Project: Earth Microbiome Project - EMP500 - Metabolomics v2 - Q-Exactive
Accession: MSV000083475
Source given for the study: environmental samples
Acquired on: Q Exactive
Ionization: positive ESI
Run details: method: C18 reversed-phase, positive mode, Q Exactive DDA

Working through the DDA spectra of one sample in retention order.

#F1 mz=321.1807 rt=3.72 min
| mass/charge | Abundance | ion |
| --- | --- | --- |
| 168.102 | 1000 | C9H14NO2+ |
| 150.091 | 847 | C9H12NO+ |
| 108.081 | 591 | C7H10N+ |
| 178.086 | 588 | C10H12NO2+ |
| 126.091 | 407 | C7H12NO+ |
| 275.175 | 334 | C16H23N2O2+ (loss of CH2O2) |
| 303.170 | 292 | C17H23N2O3+ (loss of H2O) |
| 196.097 | 286 | C10H14NO3+ |
| 83.086 | 199 | C6H11+ |
| 136.075 | 176 | C8H10NO+ |
Result: C17H25N2O4+; most likely C17H24N2O4 as [M+H]+. No structure assigned. Confidence 0.92.

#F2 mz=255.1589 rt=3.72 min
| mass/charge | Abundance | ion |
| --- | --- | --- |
| 163.112 | 1000 | C11H15O+ (loss of C3H8O3) |
| 121.101 | 621 |  |
| 209.154 | 489 | C13H21O2+ (loss of CH2O2) |
| 191.107 | 385 | C12H15O2+ (loss of C2H8O2) |
| 149.096 | 247 | C10H13O+ |
| 135.117 | 209 |  |
| 195.138 | 205 | C12H19O2+ (loss of C2H4O2) |
| 145.101 | 205 | C11H13+ |
| 81.070 | 133 | C6H9+ |
| 93.070 | 120 | C7H9+ |
Result: Composition C14H23O4+; not identified further. Confidence 0.98.

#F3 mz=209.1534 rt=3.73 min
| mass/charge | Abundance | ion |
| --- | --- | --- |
| 121.101 | 1000 |  |
| 135.117 | 522 |  |
| 163.112 | 472 | C11H15O+ (loss of C2H6O) |
| 145.101 | 435 | C11H13+ (loss of C2H8O2) |
| 81.070 | 388 | C6H9+ |
| 93.070 | 262 | C7H9+ |
| 79.054 | 173 | C6H7+ |
| 107.085 | 140 | C8H11+ |
| 119.085 | 121 | C9H11+ (loss of C4H10O2) |
| 87.044 | 45 | C4H7O2+ |
Result: Composition C13H21O2+; not identified further. Confidence 0.99.

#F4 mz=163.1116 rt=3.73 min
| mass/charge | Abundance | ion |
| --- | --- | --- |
| 163.112 | 1000 | C11H15O+ (precursor) |
| 135.117 | 506 |  |
| 93.070 | 340 | C7H9+ (loss of C4H6O) |
| 119.085 | 331 | C9H11+ (loss of C2H4O) |
| 145.101 | 296 | C11H13+ (loss of H2O) |
| 79.054 | 296 | C6H7+ (loss of C5H8O) |
| 107.085 | 275 | C8H11+ (loss of C3H4O) |
| 121.101 | 136 |  |
| 81.070 | 132 | C6H9+ (loss of C5H6O) |
| 91.054 | 76 | C7H7+ (loss of C4H8O) |
Result: Composition C11H15O+; not identified further. Confidence 1.00.

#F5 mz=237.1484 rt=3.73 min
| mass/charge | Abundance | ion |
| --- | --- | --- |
| 163.112 | 1000 | C11H15O+ (loss of C3H6O2) |
| 191.106 | 828 | C12H15O2+ (loss of C2H6O) |
| 145.101 | 274 | C11H13+ (loss of C3H8O3) |
| 149.096 | 257 | C10H13O+ (loss of C4H8O2) |
| 121.101 | 236 |  |
| 135.117 | 139 |  |
| 131.085 | 136 | C10H11+ |
| 237.148 | 86 | C14H21O3+ (precursor) |
| 81.070 | 84 | C6H9+ |
| 173.096 | 79 | C12H13O+ (loss of C2H8O2) |
Result: Composition C14H21O3+; not identified further. Confidence 1.00.

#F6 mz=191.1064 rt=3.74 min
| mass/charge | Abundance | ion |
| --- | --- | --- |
| 163.112 | 1000 | C11H15O+ (loss of CO) |
| 191.106 | 361 | C12H15O2+ (precursor) |
| 145.101 | 239 | C11H13+ (loss of CH2O2) |
| 135.117 | 142 |  |
| 131.085 | 138 | C10H11+ (loss of C2H4O2) |
| 149.096 | 104 | C10H13O+ (loss of C2H2O) |
| 119.085 | 91 | C9H11+ (loss of C3H4O2) |
| 107.085 | 86 | C8H11+ (loss of C4H4O2) |
| 79.054 | 77 | C6H7+ |
| 93.070 | 76 | C7H9+ (loss of C5H6O2) |
Result: Composition C12H15O2+; not identified further. Confidence 1.00.

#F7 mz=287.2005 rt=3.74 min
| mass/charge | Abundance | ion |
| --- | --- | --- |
| 241.195 | 1000 | C18H25+ (loss of CH2O2) |
| 287.200 | 779 | C19H27O2+ (precursor) |
| 95.085 | 199 | C7H11+ |
| 269.190 | 141 | C19H25O+ (loss of H2O) |
| 235.167 | 121 |  |
| 147.117 | 118 | C11H15+ |
| 159.117 | 108 | C12H15+ |
| 121.101 | 97 |  |
| 145.101 | 81 | C11H13+ |
| 185.132 | 79 | C14H17+ |
Result: Composition C19H27O2+; not identified further. Confidence 1.00.

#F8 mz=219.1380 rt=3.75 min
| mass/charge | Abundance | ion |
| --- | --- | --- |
| 131.085 | 1000 | C10H11+ (loss of C4H8O2) |
| 173.096 | 433 | C12H13O+ (loss of C2H6O) |
| 145.101 | 358 | C11H13+ (loss of C3H6O2) |
| 219.138 | 230 | C14H19O2+ (precursor) |
| 117.070 | 68 | C9H9+ |
| 91.054 | 67 | C7H7+ |
| 173.131 | 59 |  |
| 129.070 | 39 |  |
| 155.085 | 36 |  |
| 145.065 | 35 |  |
Result: Composition C14H19O2+; not identified further. Confidence 0.99.

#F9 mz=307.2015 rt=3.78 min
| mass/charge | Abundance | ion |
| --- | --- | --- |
| 120.081 | 1000 | C8H10N+ |
| 160.133 | 454 | C8H18NO2+ |
| 86.097 | 397 | C5H12N+ |
| 233.165 | 72 | C14H21N2O+ (loss of C3H6O2) |
| 307.201 | 47 | C17H27N2O3+ (precursor) |
Result: C17H27N2O3+; most likely C17H26N2O3 as [M+H]+. No structure assigned. Confidence 0.99.
Chance of each structure for C17H26N2O3 [M+H]+: CCOC(=O)C(CC(C)C)NC(=O)C(N)Cc1ccccc1 (in silico) (0.20); something else (0.80)

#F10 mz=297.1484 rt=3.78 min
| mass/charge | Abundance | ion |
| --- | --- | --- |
| 269.153 | 1000 | C18H21O2+ (loss of CO) |
| 251.143 | 367 | C18H19O+ (loss of CH2O2) |
| 183.117 | 312 | C14H15+ |
| 223.148 | 216 | C17H19+ (loss of C2H2O3) |
| 225.164 | 191 | C17H21+ (loss of C2O3) |
| 197.132 | 146 | C15H17+ |
| 227.107 | 140 | C15H15O2+ (loss of C4H6O) |
| 181.101 | 136 | C14H13+ |
| 241.122 | 119 | C16H17O2+ (loss of C3H4O) |
| 145.101 | 90 | C11H13+ |
Result: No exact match. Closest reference: 11-Methyl-6-methylidene-16-oxo-15-oxapentacyclo[9.3.2.15,8.01,10.02,8]heptadecane-9-carboxylic acid, C=C1CC23CC1CCC2C12CCCC(C)(C(=O)O1)C2C3C(=O)O ([M+H-H2O]+ 299.1642), shifted by -2.0157 (-H2). That gives C19H21O3+. Treat the relationship as a lead only.

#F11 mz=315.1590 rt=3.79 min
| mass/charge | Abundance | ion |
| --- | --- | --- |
| 269.154 | 1000 | C18H21O2+ (loss of CH2O2) |
| 269.190 | 334 |  |
| 287.201 | 322 |  |
| 241.158 | 268 | C17H21O+ (loss of C2H2O3) |
| 297.151 | 221 |  |
| 223.148 | 205 | C17H19+ (loss of C2H4O4) |
| 259.206 | 196 |  |
| 251.143 | 190 | C18H19O+ (loss of CH2O2 + H2O) |
| 95.086 | 157 | C7H11+ |
| 183.117 | 154 | C14H15+ |
Result: Composition C19H23O4+; not identified further. Confidence 0.99.
Chance of each structure: Gibberellin A4, C=C1CC23CC1CCC2C12CCC(O)C(C)(C(=O)O1)C2C3C(=O)O as [M+H-H2O]+ (0.08); 2,3-Didehydro-gibberellin A9, C=C1CC23CC1CCC2C12CC=CC(C)(C(=O)O1)C2C3C(=O)O as [M+H]+ (0.04); something else (0.88)

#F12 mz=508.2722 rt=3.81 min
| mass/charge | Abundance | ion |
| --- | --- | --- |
| 428.316 | 1000 | C27H42NO3+ (loss of SO3) |
| 410.304 | 273 | C27H40NO2+ (loss of H2O4S) |
| 508.269 | 194 | C27H42NO6S+ (precursor) |
| 426.300 | 156 | C27H40NO3+ (loss of H2O3S) |
| 192.102 | 107 | C11H14NO2+ |
| 133.101 | 51 | C10H13+ |
| 109.101 | 39 |  |
| 484.382 | 35 |  |
| 426.807 | 34 |  |
| 497.718 | 34 |  |
Result: Composition C27H42NO6S+; not identified further. Confidence 0.92.

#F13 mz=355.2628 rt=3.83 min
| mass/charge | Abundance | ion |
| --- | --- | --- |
| 355.263 | 1000 | C24H35O2+ (precursor) |
| 199.148 | 149 | C15H19+ |
| 213.164 | 116 | C16H21+ |
| 105.070 | 114 | C8H9+ |
| 159.117 | 111 | C12H15+ |
| 107.085 | 106 | C8H11+ |
| 81.070 | 102 | C6H9+ |
| 145.101 | 91 | C11H13+ |
| 147.117 | 80 | C11H15+ |
| 161.132 | 78 | C12H17+ |
Result: Composition C24H35O2+; not identified further. Likely class: Steroids and steroid derivatives. Confidence 1.00.

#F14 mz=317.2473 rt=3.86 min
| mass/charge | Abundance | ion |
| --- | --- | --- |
| 317.247 | 1000 | C21H33O2+ (precursor) |
| 281.226 | 689 | C21H29+ (loss of 2 H2O) |
| 299.237 | 546 | C21H31O+ (loss of H2O) |
| 255.210 | 496 | C19H27+ (loss of C2H6O2) |
| 81.070 | 308 | C6H9+ |
| 95.085 | 296 | C7H11+ |
| 159.117 | 278 | C12H15+ |
| 161.132 | 249 | C12H17+ |
| 157.101 | 233 | C12H13+ |
| 147.117 | 208 | C11H15+ |
Result: Composition C21H33O2+; not identified further. Likely class: Steroids and steroid derivatives. Confidence 1.00.

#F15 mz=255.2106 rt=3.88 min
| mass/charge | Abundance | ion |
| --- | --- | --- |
| 255.211 | 1000 | C19H27+ (precursor) |
| 159.117 | 144 | C12H15+ (loss of C7H12) |
| 173.133 | 142 | C13H17+ (loss of C6H10) |
| 147.117 | 118 | C11H15+ |
| 199.148 | 100 | C15H19+ (loss of C4H8) |
| 145.101 | 89 | C11H13+ |
| 81.070 | 87 | C6H9+ |
| 161.133 | 81 | C12H17+ (loss of C7H10) |
| 107.085 | 79 | C8H11+ |
| 105.070 | 76 | C8H9+ |
Result: Composition C19H27+; not identified further. Confidence 1.00.

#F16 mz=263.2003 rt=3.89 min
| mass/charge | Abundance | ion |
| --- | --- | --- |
| 263.201 | 1000 | C17H27O2+ (precursor) |
| 95.086 | 432 | C7H11+ |
| 121.101 | 413 |  |
| 81.070 | 369 | C6H9+ |
| 107.086 | 295 | C8H11+ |
| 93.070 | 277 | C7H9+ |
| 67.055 | 276 | C5H7+ |
| 133.101 | 247 | C10H13+ |
| 145.101 | 238 | C11H13+ |
| 131.085 | 234 | C10H11+ |
Result: Composition C17H27O2+; not identified further. Confidence 1.00.

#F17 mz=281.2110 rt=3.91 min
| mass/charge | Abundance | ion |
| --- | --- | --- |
| 263.201 | 1000 | C17H27O2+ (loss of H2O) |
| 121.101 | 531 |  |
| 95.085 | 391 | C7H11+ |
| 227.179 | 385 | C17H23+ (loss of 3 H2O) |
| 93.070 | 381 | C7H9+ |
| 81.070 | 377 | C6H9+ |
| 107.086 | 314 | C8H11+ |
| 67.055 | 312 | C5H7+ |
| 135.117 | 277 |  |
| 223.094 | 261 |  |
Result: Composition C17H29O3+; not identified further. Confidence 1.00.

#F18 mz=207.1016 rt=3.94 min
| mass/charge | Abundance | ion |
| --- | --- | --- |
| 161.096 | 1000 | C11H13O+ (loss of CH2O2) |
| 119.086 | 728 | C9H11+ (loss of C3H4O3) |
| 133.101 | 531 | C10H13+ (loss of C2H2O3) |
| 189.091 | 290 | C12H13O2+ (loss of H2O) |
| 207.101 | 287 | C12H15O3+ (precursor) |
| 125.060 | 286 | C7H9O2+ (loss of C5H6O) |
| 91.054 | 253 | C7H7+ |
| 179.107 | 248 | C11H15O2+ (loss of CO) |
| 105.070 | 218 | C8H9+ |
| 143.085 | 140 | C11H11+ (loss of CH2O2 + H2O) |
Result: Composition C12H15O3+; not identified further. Confidence 1.00.

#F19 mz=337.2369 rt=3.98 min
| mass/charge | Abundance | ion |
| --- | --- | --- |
| 81.070 | 1000 | C6H9+ |
| 109.065 | 930 | C7H9O+ |
| 99.081 | 329 | C6H11O+ |
| 95.086 | 249 | C7H11+ |
| 273.184 | 247 | C18H25O2+ (loss of C2H8O2) |
| 121.101 | 239 |  |
| 159.117 | 230 | C12H15+ |
| 67.054 | 223 | C5H7+ |
| 145.101 | 221 | C11H13+ |
| 93.070 | 218 | C7H9+ |
Result: Composition C20H33O4+; not identified further. Confidence 1.00.

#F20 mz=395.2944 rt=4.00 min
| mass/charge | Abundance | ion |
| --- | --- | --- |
| 395.294 | 1000 | C27H39O2+ (precursor) |
| 239.179 | 265 | C18H23+ |
| 211.148 | 255 | C16H19+ |
| 253.195 | 220 | C19H25+ |
| 197.133 | 184 | C15H17+ |
| 183.117 | 177 | C14H15+ |
| 81.070 | 168 | C6H9+ |
| 157.101 | 157 | C12H13+ |
| 185.132 | 146 | C14H17+ |
| 95.086 | 133 | C7H11+ |
Result: Composition C27H39O2+; not identified further. Confidence 0.99.

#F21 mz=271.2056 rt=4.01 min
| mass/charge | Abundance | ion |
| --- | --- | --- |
| 271.206 | 1000 | C19H27O+ (precursor) |
| 253.195 | 782 | C19H25+ (loss of H2O) |
| 159.117 | 170 | C12H15+ |
| 171.117 | 114 | C13H15+ |
| 147.117 | 107 | C11H15+ |
| 211.148 | 86 | C16H19+ (loss of C3H8O) |
| 121.101 | 73 |  |
| 173.132 | 73 | C13H17+ (loss of C6H10O) |
| 185.132 | 70 | C14H17+ (loss of C5H10O) |
| 145.101 | 56 | C11H13+ |
Result: Composition C19H27O+; not identified further. Likely class: Steroids and steroid derivatives. Confidence 1.00.

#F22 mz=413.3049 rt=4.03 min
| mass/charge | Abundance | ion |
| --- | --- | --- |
| 395.294 | 1000 | C27H39O2+ (loss of H2O) |
| 255.210 | 601 | C19H27+ |
| 81.070 | 324 | C6H9+ |
| 101.060 | 295 | C5H9O2+ |
| 253.194 | 267 | C19H25+ |
| 95.085 | 262 | C7H11+ |
| 159.117 | 252 | C12H15+ |
| 145.101 | 237 | C11H13+ |
| 107.086 | 201 | C8H11+ |
| 211.148 | 198 | C16H19+ |
Result: Composition C27H41O3+; not identified further. Likely class: Steroids and steroid derivatives. Confidence 0.99.

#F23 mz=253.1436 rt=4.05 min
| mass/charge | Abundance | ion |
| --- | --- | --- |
| 217.123 | 1000 | C14H17O2+ (loss of 2 H2O) |
| 171.117 | 982 | C13H15+ (loss of CH6O4) |
| 137.059 | 778 | C8H9O2+ |
| 253.141 | 743 | C14H21O4+ (precursor) |
| 189.127 | 742 | C13H17O+ (loss of CH2O2 + H2O) |
| 235.133 | 669 | C14H19O3+ (loss of H2O) |
| 105.070 | 574 | C8H9+ |
| 101.060 | 551 | C5H9O2+ |
| 193.122 | 545 | C12H17O2+ (loss of C2H4O2) |
| 111.044 | 468 | C6H7O2+ |
Result: Composition C14H21O4+; not identified further. Confidence 1.00.

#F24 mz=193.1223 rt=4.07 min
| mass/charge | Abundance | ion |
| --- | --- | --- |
| 193.122 | 1000 | C12H17O2+ (precursor) |
| 109.065 | 690 | C7H9O+ (loss of C5H8O) |
| 57.034 | 173 | C3H5O+ |
| 137.096 | 159 | C9H13O+ (loss of C3H4O) |
| 165.127 | 97 | C11H17O+ (loss of CO) |
| 175.112 | 71 | C12H15O+ (loss of H2O) |
| 147.117 | 68 | C11H15+ (loss of CH2O2) |
| 95.049 | 64 | C6H7O+ (loss of C6H10O) |
| 81.034 | 61 | C5H5O+ |
| 119.086 | 59 | C9H11+ (loss of C3H6O2) |
Result: Composition C12H17O2+; not identified further. Confidence 1.00. Possibly an in-source product of F23.

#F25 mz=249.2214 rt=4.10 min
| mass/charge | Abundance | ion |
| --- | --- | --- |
| 135.117 | 1000 |  |
| 95.086 | 730 | C7H11+ |
| 249.221 | 712 | C17H29O+ (precursor) |
| 81.070 | 600 | C6H9+ |
| 121.101 | 555 |  |
| 149.133 | 468 | C11H17+ |
| 67.055 | 460 | C5H7+ |
| 109.101 | 368 | C8H13+ |
| 93.070 | 351 | C7H9+ |
| 107.085 | 317 | C8H11+ |
Result: Composition C17H29O+; not identified further. Confidence 1.00.

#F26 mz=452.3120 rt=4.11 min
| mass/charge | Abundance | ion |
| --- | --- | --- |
| 452.312 | 1000 | C24H42N3O5+ (precursor) |
| 110.071 | 448 | C5H8N3+ |
| 156.077 | 275 | C6H10N3O2+ |
| 406.308 | 156 |  |
| 95.060 | 63 | C5H7N2+ |
| 112.087 | 52 | C5H10N3+ |
| 109.101 | 27 | C8H13+ |
| 408.321 | 25 | C23H42N3O3+ (loss of CO2) |
| 97.101 | 21 | C7H13+ |
| 81.070 | 20 | C6H9+ |
Result: C24H42N3O5+; most likely C24H41N3O5 as [M+H]+. No structure assigned. Confidence 0.91.
Chance of each structure for C24H41N3O5 [M+H]+: O=C(O)CCCCCCCCCCCCCCCCC(=O)NC(Cc1cnc[nH]1)C(=O)O (in silico) (0.09); O=C(CCCCCCCC1OC1CCCCCCCCO)NC(Cc1cnc[nH]1)C(=O)O (in silico) (0.05); something else (0.86)

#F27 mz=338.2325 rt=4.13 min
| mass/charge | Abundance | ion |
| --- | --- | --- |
| 292.227 | 1000 | C18H30NO2+ (loss of CH2O2) |
| 338.229 | 210 | C19H32NO4+ (precursor) |
| 123.044 | 150 | C7H7O2+ |
| 163.075 | 39 |  |
| 149.060 | 38 |  |
| 275.200 | 33 |  |
| 320.184 | 23 |  |
| 84.081 | 21 |  |
Result: C19H32NO4+; most likely C19H31NO4 as [M+H]+. No structure assigned. Confidence 0.95.
Chance of each structure for C19H31NO4 [M+H]+: 2-(decylamino)-3-(3,4-dihydroxyphenyl)propanoic acid, CCCCCCCCCCNC(Cc1ccc(O)c(O)c1)C(=O)O (0.11); something else (0.89)

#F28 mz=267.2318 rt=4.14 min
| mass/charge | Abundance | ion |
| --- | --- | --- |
| 135.117 | 1000 |  |
| 95.086 | 654 | C7H11+ |
| 81.070 | 614 | C6H9+ |
| 121.101 | 517 |  |
| 149.132 | 492 | C11H17+ |
| 244.140 | 464 |  |
| 67.055 | 441 | C5H7+ |
| 93.070 | 430 | C7H9+ |
| 109.101 | 392 | C8H13+ |
| 249.221 | 341 | C17H29O+ (loss of H2O) |
Result: Composition C17H31O2+; not identified further. Confidence 1.00.

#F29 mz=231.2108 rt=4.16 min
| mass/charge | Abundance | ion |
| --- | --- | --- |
| 135.117 | 1000 |  |
| 231.211 | 879 | C17H27+ (precursor) |
| 121.101 | 773 |  |
| 93.070 | 432 | C7H9+ |
| 149.132 | 361 | C11H17+ (loss of C6H10) |
| 107.086 | 353 | C8H11+ |
| 67.055 | 306 | C5H7+ |
| 81.070 | 297 | C6H9+ |
| 95.086 | 288 | C7H11+ |
| 109.101 | 212 | C8H13+ |
Result: Composition C17H27+; not identified further. Confidence 1.00.

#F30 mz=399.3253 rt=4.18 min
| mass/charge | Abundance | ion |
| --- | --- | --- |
| 399.330 | 1000 |  |
| 81.070 | 996 | C6H9+ |
| 381.317 | 972 |  |
| 159.117 | 628 | C12H15+ |
| 255.211 | 560 | C19H27+ |
| 95.086 | 536 | C7H11+ |
| 109.101 | 506 | C8H13+ |
| 107.085 | 484 | C8H11+ |
| 147.117 | 450 | C11H15+ |
| 135.117 | 406 |  |
Result: Composition C27H43O2+; not identified further. Confidence 1.00.

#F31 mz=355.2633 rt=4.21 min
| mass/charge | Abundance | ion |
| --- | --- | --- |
| 355.264 | 1000 | C24H35O2+ (precursor) |
| 159.117 | 190 | C12H15+ |
| 337.252 | 187 | C24H33O+ (loss of H2O) |
| 107.086 | 150 | C8H11+ |
| 81.070 | 147 | C6H9+ |
| 213.164 | 143 | C16H21+ |
| 133.101 | 142 | C10H13+ |
| 95.086 | 132 | C7H11+ |
| 145.101 | 129 | C11H13+ |
| 105.070 | 116 | C8H9+ |
Result: Composition C24H35O2+; not identified further. Likely class: Steroids and steroid derivatives. Confidence 1.00.

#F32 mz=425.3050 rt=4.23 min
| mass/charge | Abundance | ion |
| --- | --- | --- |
| 425.306 | 1000 | C28H41O3+ (precursor) |
| 233.154 | 635 | C15H21O2+ |
| 235.169 | 586 | C15H23O2+ |
| 187.148 | 560 | C14H19+ |
| 407.294 | 553 | C28H39O2+ (loss of H2O) |
| 173.132 | 513 | C13H17+ |
| 161.132 | 459 | C12H17+ |
| 191.143 | 453 | C13H19O+ |
| 159.117 | 415 | C12H15+ |
| 185.132 | 401 | C14H17+ |
Result: Composition C28H41O3+; not identified further. Confidence 0.98.

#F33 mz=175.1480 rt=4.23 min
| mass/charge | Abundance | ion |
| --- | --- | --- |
| 175.148 | 1000 | C13H19+ (precursor) |
| 119.086 | 351 | C9H11+ (loss of C4H8) |
| 133.101 | 272 | C10H13+ (loss of C3H6) |
| 105.070 | 186 | C8H9+ (loss of C5H10) |
| 147.117 | 121 | C11H15+ (loss of C2H4) |
| 81.070 | 112 | C6H9+ (loss of C7H10) |
| 95.086 | 99 | C7H11+ (loss of C6H8) |
| 107.086 | 52 | C8H11+ (loss of C5H8) |
| 69.070 | 40 | C5H9+ |
| 93.070 | 37 | C7H9+ (loss of C6H10) |
Result: Composition C13H19+; not identified further. Confidence 1.00.

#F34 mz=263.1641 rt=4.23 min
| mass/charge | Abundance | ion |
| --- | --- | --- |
| 217.159 | 1000 | C15H21O+ (loss of CH2O2) |
| 199.148 | 538 | C15H19+ (loss of CH2O2 + H2O) |
| 263.164 | 269 | C16H23O3+ (precursor) |
| 187.148 | 151 | C14H19+ (loss of C2H4O3) |
| 145.101 | 90 | C11H13+ |
| 131.086 | 87 | C10H11+ |
| 245.153 | 82 | C16H21O2+ (loss of H2O) |
| 189.164 | 69 | C14H21+ (loss of C2H2O3) |
| 157.101 | 68 | C12H13+ |
| 201.164 | 58 | C15H21+ (loss of CH2O3) |
Result: C16H23O3+; most likely C16H22O3 as [M+H]+. No structure assigned. Confidence 0.90.

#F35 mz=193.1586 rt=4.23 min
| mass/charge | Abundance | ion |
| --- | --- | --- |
| 175.148 | 1000 | C13H19+ (loss of H2O) |
| 193.159 | 297 | C13H21O+ (precursor) |
| 119.085 | 292 | C9H11+ (loss of C4H10O) |
| 133.101 | 258 | C10H13+ (loss of C3H8O) |
| 147.117 | 188 | C11H15+ (loss of C2H6O) |
| 105.070 | 158 | C8H9+ (loss of C5H12O) |
| 95.086 | 140 | C7H11+ (loss of C6H10O) |
| 121.101 | 117 |  |
| 81.070 | 112 | C6H9+ |
| 107.086 | 84 | C8H11+ (loss of C5H10O) |
Result: Composition C13H21O+; not identified further. Confidence 1.00.

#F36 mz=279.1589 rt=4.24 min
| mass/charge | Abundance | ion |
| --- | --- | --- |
| 279.159 | 1000 | C16H23O4+ (precursor) |
| 233.153 | 469 | C15H21O2+ (loss of CH2O2) |
| 203.143 | 313 | C14H19O+ (loss of C2H4O3) |
| 215.143 | 252 | C15H19O+ (loss of CH2O2 + H2O) |
| 187.148 | 250 | C14H19+ (loss of C2H4O4) |
| 249.149 | 172 | C15H21O3+ (loss of CH2O) |
| 159.117 | 118 | C12H15+ |
| 133.101 | 106 | C10H13+ |
| 145.101 | 106 | C11H13+ |
| 251.163 | 85 | C15H23O3+ (loss of CO) |
Result: C16H23O4+; most likely C16H22O4 as [M+H]+. No structure assigned. Confidence 0.82.
Chance of each structure for C16H22O4 [M+H]+: C=C1C2C(=CCOC=O)CCC1(C)C(C)CC2OC=O (0.06); Acrostalidic acid, CC1(C(=O)O)CCCC2(C)C3CC(=O)OCC3C=CC12 (0.05); CC1CC(OC=O)CC2(C)CC3OC(=O)C(C)C3C=C12 (0.03); O=CC(=O)C1CCC(C2CCC(C(=O)C=O)CC2)CC1 (0.03); something else (0.83)

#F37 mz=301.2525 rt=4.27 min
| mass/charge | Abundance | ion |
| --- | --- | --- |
| 283.242 | 1000 | C21H31+ (loss of H2O) |
| 301.252 | 817 | C21H33O+ (precursor) |
| 135.117 | 205 |  |
| 161.132 | 188 | C12H17+ |
| 81.070 | 185 | C6H9+ |
| 187.148 | 178 | C14H19+ |
| 95.086 | 172 | C7H11+ |
| 175.148 | 160 | C13H19+ |
| 149.132 | 157 | C11H17+ |
| 159.117 | 157 | C12H15+ |
Result: Composition C21H33O+; not identified further. Likely class: Steroids and steroid derivatives. Confidence 1.00.

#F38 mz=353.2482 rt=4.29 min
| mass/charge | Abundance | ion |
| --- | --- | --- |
| 353.248 | 1000 | C24H33O2+ (precursor) |
| 335.237 | 163 | C24H31O+ (loss of H2O) |
| 157.101 | 141 | C12H13+ |
| 211.148 | 139 | C16H19+ |
| 159.117 | 108 | C12H15+ |
| 81.070 | 83 | C6H9+ |
| 95.086 | 80 | C7H11+ |
| 225.164 | 76 | C17H21+ |
| 145.101 | 75 | C11H13+ |
| 105.070 | 74 | C8H9+ |
Result: Composition C24H33O2+; not identified further. Confidence 0.99.
